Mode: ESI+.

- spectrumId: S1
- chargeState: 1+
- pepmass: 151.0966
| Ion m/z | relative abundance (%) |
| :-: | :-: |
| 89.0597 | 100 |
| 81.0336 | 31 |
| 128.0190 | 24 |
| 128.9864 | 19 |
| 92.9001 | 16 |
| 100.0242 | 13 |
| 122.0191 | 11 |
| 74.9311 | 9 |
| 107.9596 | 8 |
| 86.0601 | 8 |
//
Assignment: C6H15O4+; most likely C6H14O4 as [M+H]+. No structure assigned. (p = 0.94). Retention 0.5 min.
Peak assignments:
89.0597: C4H9O2+ loss of C2H6O2
81.0336: C5H5O+ loss of CH10O3
Ranked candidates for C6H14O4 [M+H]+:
Triethylene glycol, OCCOCCOCCO (54%)
not listed (46%)

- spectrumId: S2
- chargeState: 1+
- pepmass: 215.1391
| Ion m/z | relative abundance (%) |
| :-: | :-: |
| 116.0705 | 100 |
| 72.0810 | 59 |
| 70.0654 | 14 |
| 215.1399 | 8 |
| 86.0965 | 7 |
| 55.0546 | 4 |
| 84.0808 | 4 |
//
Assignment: Putatively Valylproline (C10H18N2O3, [M+H]+): CC(C)C(N)C(=O)N1CCCC1C(=O)O. Belongs to Organic acids and derivatives / Carboxylic acids and derivatives. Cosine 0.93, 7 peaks. Retention 0.5 min.
Peak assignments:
215.1399: C10H19N2O3+ precursor
116.0705: C5H10NO2+ from *N1CCCC1C(=O)O
86.0965: C5H12N+
84.0808: C5H10N+
72.0810: C4H10N+ valine immonium
70.0654: C4H8N+ pyrrolinium (proline/pyrrolidine immonium)
55.0546: C4H7+

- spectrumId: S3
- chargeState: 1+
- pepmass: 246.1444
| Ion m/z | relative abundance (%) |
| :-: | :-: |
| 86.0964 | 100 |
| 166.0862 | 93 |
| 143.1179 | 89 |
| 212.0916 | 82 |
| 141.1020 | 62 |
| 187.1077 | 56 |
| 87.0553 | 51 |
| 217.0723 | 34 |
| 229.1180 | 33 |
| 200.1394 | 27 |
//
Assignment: C10H20N3O4+; most likely C10H19N3O4 as [M+H]+. No structure assigned. (p = 0.96). Retention 0.5 min.
Peak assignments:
229.1180: C10H17N2O4+ loss of NH3
200.1394: C9H18N3O2+ loss of CH2O2
187.1077: C8H15N2O3+ loss of C2H5NO
166.0862: C9H12NO2+ loss of CH8N2O2
143.1179: C7H15N2O+
141.1020: C7H13N2O+
87.0553: C3H7N2O+
86.0964: C5H12N+

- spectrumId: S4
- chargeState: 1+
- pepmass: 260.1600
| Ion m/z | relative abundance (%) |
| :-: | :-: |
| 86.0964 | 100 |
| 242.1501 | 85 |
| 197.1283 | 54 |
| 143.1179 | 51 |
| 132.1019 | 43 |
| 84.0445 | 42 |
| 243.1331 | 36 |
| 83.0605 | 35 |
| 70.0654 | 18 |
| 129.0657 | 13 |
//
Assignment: C11H22N3O4+; most likely C11H21N3O4 as [M+H]+. No structure assigned. Likely class: Carboxylic acids and derivatives. (p = 0.97). Retention 0.5 min.
Peak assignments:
243.1331: C11H19N2O4+ loss of NH3
242.1501: C11H20N3O3+ loss of H2O
197.1283: C10H17N2O2+ loss of CH5NO2
143.1179: C7H15N2O+
132.1019: C6H14NO2+
129.0657: C5H9N2O2+
86.0964: C5H12N+
84.0445: C4H6NO+
83.0605: C4H7N2+
70.0654: C4H8N+
Ranked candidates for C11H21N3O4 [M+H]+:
Gln-Ile, CCC(C)C(NC(=O)C(N)CCC(N)=O)C(=O)O (10%)
Gln-Leu, CC(C)CC(NC(=O)C(N)CCC(N)=O)C(=O)O (6%)
not listed (84%)

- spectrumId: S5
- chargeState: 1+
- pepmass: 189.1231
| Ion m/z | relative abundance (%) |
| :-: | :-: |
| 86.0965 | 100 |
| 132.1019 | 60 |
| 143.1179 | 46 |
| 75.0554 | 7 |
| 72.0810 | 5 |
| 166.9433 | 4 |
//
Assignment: C8H17N2O3+; most likely C8H16N2O3 as [M+H]+. No structure assigned. Likely class: Carboxylic acids and derivatives. (p = 0.97). Retention 0.6 min.
Peak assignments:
143.1179: C7H15N2O+ loss of CH2O2
132.1019: C6H14NO2+ loss of C2H3NO
86.0965: C5H12N+
75.0554: C2H7N2O+
72.0810: C4H10N+
Ranked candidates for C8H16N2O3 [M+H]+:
Gly-Ile, CCC(C)C(NC(=O)CN)C(=O)O (8%)
Gly-Leu, CC(C)CC(NC(=O)CN)C(=O)O (8%)
not listed (84%)

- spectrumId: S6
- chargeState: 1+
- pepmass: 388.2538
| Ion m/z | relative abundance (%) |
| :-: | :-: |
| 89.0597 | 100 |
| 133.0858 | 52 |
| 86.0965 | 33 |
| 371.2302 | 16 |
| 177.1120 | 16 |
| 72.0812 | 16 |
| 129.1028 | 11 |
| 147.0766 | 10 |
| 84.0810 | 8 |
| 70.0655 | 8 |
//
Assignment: Composition C16H38NO9+; not identified further. Likely class: Organooxygen compounds. (p = 0.99). Retention 0.6 min.
Peak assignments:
177.1120: C8H17O4+
133.0858: C6H13O3+
89.0597: C4H9O2+

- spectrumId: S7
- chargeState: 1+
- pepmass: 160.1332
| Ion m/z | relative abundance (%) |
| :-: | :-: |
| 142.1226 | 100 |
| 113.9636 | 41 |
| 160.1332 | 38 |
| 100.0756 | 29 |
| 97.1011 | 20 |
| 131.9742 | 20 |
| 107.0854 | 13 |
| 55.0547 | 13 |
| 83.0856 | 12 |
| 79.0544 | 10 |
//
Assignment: Composition C8H18NO2+; not identified further. (p = 1.00). Retention 0.6 min.
Peak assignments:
160.1332: C8H18NO2+ precursor
142.1226: C8H16NO+ loss of H2O
107.0854: C8H11+ loss of 2 H2O + NH3
100.0756: C5H10NO+ loss of C3H8O
97.1011: C7H13+ loss of CH5NO2
83.0856: C6H11+ loss of C2H7NO2
79.0544: C6H7+ loss of C2H11NO2
55.0547: C4H7+

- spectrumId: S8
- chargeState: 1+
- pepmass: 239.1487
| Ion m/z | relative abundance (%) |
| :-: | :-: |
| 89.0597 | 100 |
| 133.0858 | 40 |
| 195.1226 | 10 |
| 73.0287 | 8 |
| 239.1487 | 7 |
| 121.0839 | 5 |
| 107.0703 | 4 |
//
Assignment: Composition C10H23O6+; not identified further. Likely class: Organooxygen compounds. Possibly formed in the source. (p = 1.00). Retention 0.6 min.
Peak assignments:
239.1487: C10H23O6+ precursor
195.1226: C8H19O5+ loss of C2H4O
133.0858: C6H13O3+
107.0703: C4H11O3+
89.0597: C4H9O2+
73.0287: C3H5O2+

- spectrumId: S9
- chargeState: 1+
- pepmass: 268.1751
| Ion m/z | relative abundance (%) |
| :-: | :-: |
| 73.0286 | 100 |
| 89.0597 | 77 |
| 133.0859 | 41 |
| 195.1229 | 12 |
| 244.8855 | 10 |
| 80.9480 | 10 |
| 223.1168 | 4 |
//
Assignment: C11H26NO6+; most likely C11H22O6 as [M+NH4]+. No structure assigned. (p = 0.97). Retention 0.7 min.
Peak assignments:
223.1168: C9H19O6+ loss of C2H7N
195.1229: C8H19O5+ loss of C3H7NO
133.0859: C6H13O3+
89.0597: C4H9O2+
73.0286: C3H5O2+
Ranked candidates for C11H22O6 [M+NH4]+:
CCOCCOCCOCCOCCOC=O (in silico) (10%)
3-[2-[2-[2-(2-hydroxyethoxy)ethoxy]ethoxy]ethoxy]propanal, O=CCCOCCOCCOCCOCCO (9%)
2-[2-[2-[2-(oxiran-2-ylmethoxy)ethoxy]ethoxy]ethoxy]ethanol, OCCOCCOCCOCCOCC1CO1 (4%)
not listed (77%)

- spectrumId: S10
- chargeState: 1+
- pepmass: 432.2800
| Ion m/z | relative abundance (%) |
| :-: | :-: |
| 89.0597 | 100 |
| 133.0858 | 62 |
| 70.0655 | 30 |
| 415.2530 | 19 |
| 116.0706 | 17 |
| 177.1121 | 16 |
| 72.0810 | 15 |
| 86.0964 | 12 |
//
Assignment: Composition C18H42NO10+; not identified further. Likely class: Organooxygen compounds. (p = 1.00). Retention 0.7 min.
Peak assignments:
415.2530: C18H39O10+ loss of NH3
177.1121: C8H17O4+
133.0858: C6H13O3+
89.0597: C4H9O2+

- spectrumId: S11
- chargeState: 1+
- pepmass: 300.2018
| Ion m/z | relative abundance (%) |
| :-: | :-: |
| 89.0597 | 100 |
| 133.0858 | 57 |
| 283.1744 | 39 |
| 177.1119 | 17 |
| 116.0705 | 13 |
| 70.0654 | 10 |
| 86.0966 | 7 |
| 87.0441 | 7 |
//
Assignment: C12H26O7, seen as [M+NH4]+; assigned to Hexaethylene glycol, OCCOCCOCCOCCOCCOCCO. Likely class: Organooxygen compounds. (p = 0.92). Retention 0.7 min.
Peak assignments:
283.1744: C12H27O7+ loss of NH3
133.0858: C6H13O3+ from *CCOCCOCCO
89.0597: C4H9O2+ from *CCOCCO
87.0441: C4H7O2+
Ranked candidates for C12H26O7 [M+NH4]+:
Hexaethylene glycol, OCCOCCOCCOCCOCCOCCO (92%)
not listed (8%)

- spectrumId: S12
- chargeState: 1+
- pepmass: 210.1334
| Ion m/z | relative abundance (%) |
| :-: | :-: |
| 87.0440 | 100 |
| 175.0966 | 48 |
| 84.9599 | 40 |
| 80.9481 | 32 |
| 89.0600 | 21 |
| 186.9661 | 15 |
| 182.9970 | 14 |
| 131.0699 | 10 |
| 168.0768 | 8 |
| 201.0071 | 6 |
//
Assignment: C8H20NO5+; most likely C8H16O5 as [M+NH4]+. No structure assigned. (p = 0.97). Retention 0.8 min.
Peak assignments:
175.0966: C8H15O4+ loss of H2O + NH3
131.0699: C6H11O3+ loss of C2H9NO2
89.0600: C4H9O2+
87.0440: C4H7O2+
Ranked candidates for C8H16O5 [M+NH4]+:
2-[2-[2-(2-hydroxyethoxy)ethoxy]ethoxy]acetaldehyde, O=CCOCCOCCOCCO (9%)
2-(2-hydroxyethoxy)ethyl 4-hydroxybutanoate, O=C(CCCO)OCCOCCO (9%)
not listed (82%)

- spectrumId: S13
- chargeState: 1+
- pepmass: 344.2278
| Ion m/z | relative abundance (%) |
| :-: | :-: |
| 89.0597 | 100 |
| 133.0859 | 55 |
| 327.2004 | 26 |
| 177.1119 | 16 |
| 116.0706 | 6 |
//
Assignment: C14H30O8, seen as [M+NH4]+; assigned to heptaethylene glycol, OCCOCCOCCOCCOCCOCCOCCO. Likely class: Organooxygen compounds. (p = 0.95). Retention 0.9 min.
Peak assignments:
327.2004: C14H31O8+ loss of NH3
177.1119: C8H17O4+ from *CCOCCOCCOCCO
133.0859: C6H13O3+ from *CCOCCOCCO
89.0597: C4H9O2+ from *CCOCCO
Ranked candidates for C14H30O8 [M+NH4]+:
heptaethylene glycol, OCCOCCOCCOCCOCCOCCOCCO (95%)
not listed (5%)

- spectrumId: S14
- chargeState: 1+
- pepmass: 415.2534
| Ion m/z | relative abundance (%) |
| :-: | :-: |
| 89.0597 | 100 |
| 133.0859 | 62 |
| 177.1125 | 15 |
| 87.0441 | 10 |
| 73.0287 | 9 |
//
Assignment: Tentative: Nonaethylene glycol (C18H38O10, [M+H]+), OCCOCCOCCOCCOCCOCCOCCOCCOCCO, or a close isomer. Compound class: Organic oxygen compounds > Organooxygen compounds. Retention 0.9 min.
Peak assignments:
177.1125: C8H17O4+
133.0859: C6H13O3+
89.0597: C4H9O2+
87.0441: C4H7O2+

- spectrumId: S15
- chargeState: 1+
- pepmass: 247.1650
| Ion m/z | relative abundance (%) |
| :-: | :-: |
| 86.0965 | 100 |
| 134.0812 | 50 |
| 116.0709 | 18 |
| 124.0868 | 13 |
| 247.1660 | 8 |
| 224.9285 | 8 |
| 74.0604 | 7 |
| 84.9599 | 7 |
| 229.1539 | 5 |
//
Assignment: C11H23N2O4+; most likely C11H22N2O4 as [M+H]+. No structure assigned. Likely class: Carboxylic acids and derivatives. (p = 0.97). Retention 0.9 min.
Peak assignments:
247.1660: C11H23N2O4+ precursor
229.1539: C11H21N2O3+ loss of H2O
134.0812: C5H12NO3+
116.0709: C5H10NO2+
86.0965: C5H12N+
74.0604: C3H8NO+
Ranked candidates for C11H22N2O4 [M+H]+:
CCC(C)C(N)C(=O)NC(C(=O)OC)C(C)O (in silico) (10%)
not listed (90%)

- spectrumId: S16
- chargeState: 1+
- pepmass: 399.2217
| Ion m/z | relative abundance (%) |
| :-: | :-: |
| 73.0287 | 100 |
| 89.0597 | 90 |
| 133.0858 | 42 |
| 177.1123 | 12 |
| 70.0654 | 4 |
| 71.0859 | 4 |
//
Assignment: C17H35O10+; most likely C17H34O10 as [M+H]+. No structure assigned. (p = 0.93). Retention 0.9 min.
Peak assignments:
177.1123: C8H17O4+
133.0858: C6H13O3+
89.0597: C4H9O2+
73.0287: C3H5O2+
71.0859: C5H11+
Ranked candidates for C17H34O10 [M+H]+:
O=COCCOCCOCCOCCOCCOCCOCCOCCO (in silico) (17%)
O=C(O)CCOCCOCCOCCOCCOCCOCCOCCO (15%)
not listed (68%)

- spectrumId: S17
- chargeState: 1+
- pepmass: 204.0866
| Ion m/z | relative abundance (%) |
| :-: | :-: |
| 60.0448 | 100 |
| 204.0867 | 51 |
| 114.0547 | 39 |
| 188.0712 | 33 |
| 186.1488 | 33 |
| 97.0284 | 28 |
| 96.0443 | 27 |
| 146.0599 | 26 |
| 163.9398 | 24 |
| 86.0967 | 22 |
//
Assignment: Composition C8H14NO5+; not identified further. (p = 1.00). Retention 0.9 min.
Peak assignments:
204.0867: C8H14NO5+ precursor
114.0547: C5H8NO2+ loss of C3H6O3
97.0284: C5H5O2+
96.0443: C5H6NO+
86.0967: C5H12N+
60.0448: C2H6NO+

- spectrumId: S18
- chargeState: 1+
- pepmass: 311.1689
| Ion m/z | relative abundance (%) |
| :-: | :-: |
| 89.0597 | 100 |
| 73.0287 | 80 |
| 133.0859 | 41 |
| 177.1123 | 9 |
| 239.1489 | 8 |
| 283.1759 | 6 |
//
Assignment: C13H27O8+; most likely C13H26O8 as [M+H]+. No structure assigned. Likely class: Carboxylic acids and derivatives. (p = 0.98). Retention 1.1 min.
Peak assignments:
283.1759: C12H27O7+ loss of CO
239.1489: C10H23O6+ loss of C3H4O2
177.1123: C8H17O4+
133.0859: C6H13O3+
89.0597: C4H9O2+
73.0287: C3H5O2+
Ranked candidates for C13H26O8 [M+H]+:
O=COCCOCCOCCOCCOCCOCCO (58%)
O=C(O)CCOCCOCCOCCOCCOCCO (3%)
not listed (39%)

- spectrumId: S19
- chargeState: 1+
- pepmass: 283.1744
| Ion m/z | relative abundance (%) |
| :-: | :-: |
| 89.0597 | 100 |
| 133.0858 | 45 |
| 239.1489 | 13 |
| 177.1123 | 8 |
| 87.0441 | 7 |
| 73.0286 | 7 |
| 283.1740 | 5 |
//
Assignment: [M+H]+ of Hexaethylene glycol (C12H26O7); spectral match. OCCOCCOCCOCCOCCOCCO. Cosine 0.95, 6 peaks. Retention 1.2 min.
Peak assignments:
283.1740: C12H27O7+ precursor
239.1489: C10H23O6+ loss of C2H4O
177.1123: C8H17O4+ from *CCOCCOCCOCCO
133.0858: C6H13O3+ from *CCOCCOCCO
89.0597: C4H9O2+ from *CCOCCO
87.0441: C4H7O2+

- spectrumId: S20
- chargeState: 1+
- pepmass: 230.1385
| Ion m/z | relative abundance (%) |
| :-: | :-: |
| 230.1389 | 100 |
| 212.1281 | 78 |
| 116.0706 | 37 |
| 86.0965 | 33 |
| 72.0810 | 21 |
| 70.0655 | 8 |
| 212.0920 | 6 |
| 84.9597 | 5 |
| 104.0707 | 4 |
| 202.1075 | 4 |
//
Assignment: C11H20NO4+; most likely C11H19NO4 as [M+H]+. No structure assigned. Likely class: Carboxylic acids and derivatives. (p = 0.83). Retention 1.2 min.
Peak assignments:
230.1389: C11H20NO4+ precursor
212.1281: C11H18NO3+ loss of H2O
202.1075: C9H16NO4+ loss of C2H4
116.0706: C5H10NO2+
104.0707: C4H10NO2+
86.0965: C5H12N+
72.0810: C4H10N+
70.0655: C4H8N+

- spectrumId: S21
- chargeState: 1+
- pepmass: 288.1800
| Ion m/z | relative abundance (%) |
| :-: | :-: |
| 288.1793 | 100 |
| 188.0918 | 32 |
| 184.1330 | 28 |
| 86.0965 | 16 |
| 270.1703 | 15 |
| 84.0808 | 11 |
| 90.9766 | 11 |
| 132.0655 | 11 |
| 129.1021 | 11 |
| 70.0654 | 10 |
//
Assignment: Tentative composition C14H26NO5+. (p = 0.82). Retention 1.4 min.
Peak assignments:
288.1793: C14H26NO5+ precursor
270.1703: C14H24NO4+ loss of H2O
188.0918: C8H14NO4+
184.1330: C10H18NO2+
132.0655: C5H10NO3+
86.0965: C5H12N+
84.0808: C5H10N+
70.0654: C4H8N+

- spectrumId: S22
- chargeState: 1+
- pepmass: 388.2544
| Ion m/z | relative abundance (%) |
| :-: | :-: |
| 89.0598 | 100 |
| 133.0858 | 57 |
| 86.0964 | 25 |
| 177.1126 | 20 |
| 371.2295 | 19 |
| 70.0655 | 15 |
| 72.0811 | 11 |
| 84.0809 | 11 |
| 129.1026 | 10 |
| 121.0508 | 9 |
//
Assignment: Composition C16H38NO9+; not identified further. Likely class: Organooxygen compounds. (p = 0.99). Retention 1.4 min.
Peak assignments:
177.1126: C8H17O4+
133.0858: C6H13O3+
89.0598: C4H9O2+

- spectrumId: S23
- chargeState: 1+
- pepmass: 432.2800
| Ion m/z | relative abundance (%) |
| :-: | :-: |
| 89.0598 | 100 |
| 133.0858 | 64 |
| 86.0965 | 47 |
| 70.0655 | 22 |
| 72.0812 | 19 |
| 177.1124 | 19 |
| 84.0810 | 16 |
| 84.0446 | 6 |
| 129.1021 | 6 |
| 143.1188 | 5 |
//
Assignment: Composition C18H42NO10+; not identified further. Likely class: Organooxygen compounds. (p = 1.00). Retention 1.4 min.
Peak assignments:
177.1124: C8H17O4+
133.0858: C6H13O3+
89.0598: C4H9O2+

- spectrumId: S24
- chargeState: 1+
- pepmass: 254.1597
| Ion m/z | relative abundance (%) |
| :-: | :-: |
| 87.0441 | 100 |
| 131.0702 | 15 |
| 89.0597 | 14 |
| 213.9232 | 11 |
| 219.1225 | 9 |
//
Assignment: C10H24NO6+; most likely C10H20O6 as [M+NH4]+. No structure assigned. (p = 0.96). Retention 1.5 min.
Peak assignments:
219.1225: C10H19O5+ loss of H2O + NH3
131.0702: C6H11O3+
89.0597: C4H9O2+
87.0441: C4H7O2+
Ranked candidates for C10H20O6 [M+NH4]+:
O=CCOCCOCCOCCOCCO (15%)
2-[2-[2-(2-hydroxyethoxy)ethoxy]ethoxy]ethyl acetate, CC(=O)OCCOCCOCCOCCO (in silico) (3%)
not listed (82%)

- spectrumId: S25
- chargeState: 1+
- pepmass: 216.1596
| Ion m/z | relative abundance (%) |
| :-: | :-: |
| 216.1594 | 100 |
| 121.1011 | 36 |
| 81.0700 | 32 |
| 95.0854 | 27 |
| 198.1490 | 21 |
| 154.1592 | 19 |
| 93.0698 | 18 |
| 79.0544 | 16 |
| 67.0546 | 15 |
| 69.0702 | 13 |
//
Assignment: C11H22NO3+; most likely C11H21NO3 as [M+H]+. No structure assigned. (p = 0.89). Retention 1.5 min.
Peak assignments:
216.1594: C11H22NO3+ precursor
198.1490: C11H20NO2+ loss of H2O
154.1592: C10H20N+ loss of CH2O3
121.1011: C9H13+ loss of C2H9NO3
95.0854: C7H11+
93.0698: C7H9+
81.0700: C6H9+
79.0544: C6H7+
69.0702: C5H9+
67.0546: C5H7+

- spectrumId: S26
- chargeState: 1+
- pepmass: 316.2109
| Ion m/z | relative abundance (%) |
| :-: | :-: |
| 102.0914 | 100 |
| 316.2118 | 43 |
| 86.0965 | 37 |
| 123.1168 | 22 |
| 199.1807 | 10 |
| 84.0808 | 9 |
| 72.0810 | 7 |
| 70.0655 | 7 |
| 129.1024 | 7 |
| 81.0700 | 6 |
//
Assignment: C16H30NO5+; most likely C16H29NO5 as [M+H]+. No structure assigned. Likely class: Fatty Acyls. (p = 0.94). Retention 1.6 min.
Peak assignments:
316.2118: C16H30NO5+ precursor
123.1168: C9H15+
102.0914: C5H12NO+
86.0965: C5H12N+
84.0808: C5H10N+
81.0700: C6H9+
72.0810: C4H10N+
70.0655: C4H8N+
Ranked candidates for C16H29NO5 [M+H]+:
COC(=O)CCC(=O)OCCN1C(C)(C)CC(O)CC1(C)C (10%)
CC1(C)CC(OC(=O)CCCC(=O)O)CC(C)(C)N1CCO (in silico) (4%)
COC(=O)CCC(=O)OC1CC(C)(C)N(CCO)C(C)(C)C1 (in silico) (4%)
not listed (82%)

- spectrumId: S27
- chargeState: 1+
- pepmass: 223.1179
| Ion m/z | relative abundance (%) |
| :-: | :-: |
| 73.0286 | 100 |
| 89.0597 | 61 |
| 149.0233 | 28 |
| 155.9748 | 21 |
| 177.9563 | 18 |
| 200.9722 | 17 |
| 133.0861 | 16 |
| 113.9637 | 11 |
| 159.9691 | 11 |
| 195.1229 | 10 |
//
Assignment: C9H19O6+; most likely C9H18O6 as [M+H]+. No structure assigned. Likely class: Carboxylic acids and derivatives. (p = 0.91). Retention 1.6 min.
Peak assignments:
195.1229: C8H19O5+ loss of CO
133.0861: C6H13O3+ loss of C3H6O3
89.0597: C4H9O2+
73.0286: C3H5O2+
Ranked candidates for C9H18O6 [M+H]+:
2-[2-[2-(2-hydroxyethoxy)ethoxy]ethoxy]ethyl formate, O=COCCOCCOCCOCCO (62%)
not listed (38%)

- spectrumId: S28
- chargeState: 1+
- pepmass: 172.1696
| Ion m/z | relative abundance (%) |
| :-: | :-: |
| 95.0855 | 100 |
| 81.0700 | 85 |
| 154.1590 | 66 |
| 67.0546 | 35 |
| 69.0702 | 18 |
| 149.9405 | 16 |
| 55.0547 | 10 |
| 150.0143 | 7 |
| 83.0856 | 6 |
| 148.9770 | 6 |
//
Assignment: C10H22NO+; most likely C10H21NO as [M+H]+. No structure assigned. (p = 0.90). Retention 1.7 min.
Peak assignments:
154.1590: C10H20N+ loss of H2O
95.0855: C7H11+ loss of C3H11NO
83.0856: C6H11+ loss of C4H11NO
81.0700: C6H9+ loss of C4H13NO
69.0702: C5H9+
67.0546: C5H7+
55.0547: C4H7+

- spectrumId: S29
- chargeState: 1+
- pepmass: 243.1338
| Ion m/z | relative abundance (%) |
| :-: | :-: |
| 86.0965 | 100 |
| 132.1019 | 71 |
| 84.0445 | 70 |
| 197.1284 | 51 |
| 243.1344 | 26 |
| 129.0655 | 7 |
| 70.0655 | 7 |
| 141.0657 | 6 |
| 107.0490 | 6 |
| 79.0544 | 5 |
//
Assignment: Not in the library, but it fragments like Pyroglutamylvaline (CC(C)C(NC(=O)C1CCC(=O)N1)C(=O)O) offset by +14.0157 = +CH2. 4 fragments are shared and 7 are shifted. Formula C11H18N2O4, [M+H]+. Suggests one more CH2 (methylated form or homolog). The formula is firmer than the structure. Retention 1.8 min.
Peak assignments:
243.1344: C11H19N2O4+ precursor
197.1284: C10H17N2O2+ loss of CH2O2
132.1019: C6H14NO2+
129.0655: C5H9N2O2+
86.0965: C5H12N+
84.0445: C4H6NO+
70.0655: C4H8N+

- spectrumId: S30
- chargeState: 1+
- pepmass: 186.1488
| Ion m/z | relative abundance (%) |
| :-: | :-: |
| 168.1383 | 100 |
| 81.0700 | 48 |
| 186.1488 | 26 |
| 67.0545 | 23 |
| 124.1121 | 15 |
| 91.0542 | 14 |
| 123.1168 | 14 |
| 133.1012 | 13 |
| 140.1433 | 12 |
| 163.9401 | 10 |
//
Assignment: C10H20NO2+; most likely C10H19NO2 as [M+H]+. No structure assigned. (p = 0.76). Retention 1.8 min.
Peak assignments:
186.1488: C10H20NO2+ precursor
168.1383: C10H18NO+ loss of H2O
140.1433: C9H18N+ loss of CH2O2
133.1012: C10H13+ loss of 2 H2O + NH3
124.1121: C8H14N+ loss of C2H6O2
123.1168: C9H15+ loss of CH5NO2
91.0542: C7H7+ loss of C3H13NO2
81.0700: C6H9+
67.0545: C5H7+
Ranked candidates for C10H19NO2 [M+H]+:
Atagabalin, CC1CC(CN)(CC(=O)O)CC1C (20%)
10-iminodecanoic acid, N=CCCCCCCCCC(=O)O (13%)
not listed (67%)

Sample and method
Source given for the study: environmental samples
Acquired on: Q Exactive
Preparation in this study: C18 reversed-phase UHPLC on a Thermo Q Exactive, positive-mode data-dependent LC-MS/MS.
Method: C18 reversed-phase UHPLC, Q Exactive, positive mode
Dataset: EMP 500 Metabolomics
Tags: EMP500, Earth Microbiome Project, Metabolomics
